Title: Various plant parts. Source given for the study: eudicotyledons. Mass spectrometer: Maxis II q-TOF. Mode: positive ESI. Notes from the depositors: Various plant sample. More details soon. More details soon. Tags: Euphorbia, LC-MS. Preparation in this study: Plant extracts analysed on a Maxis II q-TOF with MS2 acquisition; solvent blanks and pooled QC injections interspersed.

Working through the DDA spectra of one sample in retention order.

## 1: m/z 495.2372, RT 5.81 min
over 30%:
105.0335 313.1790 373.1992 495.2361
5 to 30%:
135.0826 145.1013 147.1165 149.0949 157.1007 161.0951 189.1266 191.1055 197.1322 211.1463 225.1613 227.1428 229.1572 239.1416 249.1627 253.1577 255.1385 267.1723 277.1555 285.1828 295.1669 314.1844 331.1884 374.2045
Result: The ion is C29H35O7+.
Assigned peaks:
105.0335: C7H5O+
145.1013: C11H13+
147.1165: C11H15+
149.0949: C10H13O+
157.1007: C12H13+
161.0951: C11H13O+
189.1266: C13H17O+
191.1055: C12H15O2+
197.1322: C15H17+
211.1463: C16H19+
225.1613: C17H21+
227.1428: C16H19O+
229.1572: C16H21O+
239.1416: C17H19O+
249.1627: C19H21+
253.1577: C18H21O+
255.1385: C17H19O2+
267.1723: C19H23O+
277.1555: C20H21O+
285.1828: C19H25O2+
295.1669: C20H23O2+
313.1790: C20H25O3+ (C9H10O4 lost)
331.1884: C20H27O4+ (C9H8O3 lost)
373.1992: C22H29O5+ (C7H6O2 lost)
495.2361: C29H35O7+ (precursor)

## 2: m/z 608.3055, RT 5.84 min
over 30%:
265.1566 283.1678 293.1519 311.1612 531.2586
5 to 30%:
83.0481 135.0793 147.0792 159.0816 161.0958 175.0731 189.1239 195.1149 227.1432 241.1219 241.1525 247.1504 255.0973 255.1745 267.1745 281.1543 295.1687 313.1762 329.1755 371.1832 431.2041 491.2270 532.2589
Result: The ion is C31H46NO11+. Likely class: Prenol lipids.
Assigned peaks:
83.0481: C5H7O+
135.0793: C9H11O+
147.0792: C10H11O+
159.0816: C11H11O+
161.0958: C11H13O+
175.0731: C11H11O2+
195.1149: C15H15+
227.1432: C16H19O+
241.1219: C16H17O2+
247.1504: C19H19+
255.1745: C18H23O+
265.1566: C19H21O+
267.1745: C19H23O+
281.1543: C19H21O2+
283.1678: C19H23O2+
293.1519: C20H21O2+
295.1687: C20H23O2+
311.1612: C20H23O3+
313.1762: C20H25O3+
329.1755: C20H25O4+
371.1832: C22H27O5+
431.2041: C24H31O7+ (C7H15NO4 lost)
491.2270: C26H35O9+ (C5H11NO2 lost)
531.2586: C29H39O9+ (C2H7NO2 lost)
532.2589: C28H38NO9+ (C3H8O2 lost)

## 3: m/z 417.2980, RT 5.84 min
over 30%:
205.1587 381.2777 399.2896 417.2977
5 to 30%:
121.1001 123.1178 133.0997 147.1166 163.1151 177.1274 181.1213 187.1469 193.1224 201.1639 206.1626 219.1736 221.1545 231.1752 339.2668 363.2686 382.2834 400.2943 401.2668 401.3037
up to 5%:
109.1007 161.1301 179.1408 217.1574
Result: Tentative composition C26H41O4+.
Assigned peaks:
109.1007: C8H13+
133.0997: C10H13+
147.1166: C11H15+
177.1274: C12H17O+
179.1408: C12H19O+
181.1213: C11H17O2+
187.1469: C14H19+
193.1224: C12H17O2+
201.1639: C15H21+
205.1587: C14H21O+
217.1574: C15H21O+
219.1736: C15H23O+ (C11H18O3 lost)
221.1545: C14H21O2+ (C12H20O2 lost)
231.1752: C16H23O+ (C10H18O3 lost)
339.2668: C24H35O+ (C2H6O3 lost)
363.2686: C26H35O+ (3 H2O lost)
381.2777: C26H37O2+ (2 H2O lost)
399.2896: C26H39O3+ (H2O lost)
401.2668: C25H37O4+ (CH4 lost)
417.2977: C26H41O4+ (precursor)
